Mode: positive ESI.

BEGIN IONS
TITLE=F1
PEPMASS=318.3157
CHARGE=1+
83.086 94 C6H11+
97.101 100 C7H13+
111.117 57 C8H15+
125.133 17 C9H17+
133.101 20 C10H13+
152.144 17 C10H18N+
166.159 21 C11H20N+
178.159 17 C12H20N+
192.175 16 C13H22N+
318.316 22 precursor
END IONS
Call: Ion C22H40N+, likely [M+H]+ of C22H39N; structure open. Eluted at 466 s.
Structure candidates for C22H39N [M+H]+, most likely first: CCCCCCC=CCCCCC=CCCCCCCCC#N (in silico), p=10%; 1-hexyl-4-(4-propylcyclohexyl)cyclohexane-1-carbonitrile, CCCCCCC1(C#N)CCC(C2CCC(CCC)CC2)CC1, p=7%; none of these, p=83%

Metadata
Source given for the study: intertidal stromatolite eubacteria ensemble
Mass spectrometer: Q Exactive
Study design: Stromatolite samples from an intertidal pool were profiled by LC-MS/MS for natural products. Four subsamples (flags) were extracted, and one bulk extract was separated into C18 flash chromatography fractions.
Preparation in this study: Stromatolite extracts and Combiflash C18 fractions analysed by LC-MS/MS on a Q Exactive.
Setting: intertidal pool
Data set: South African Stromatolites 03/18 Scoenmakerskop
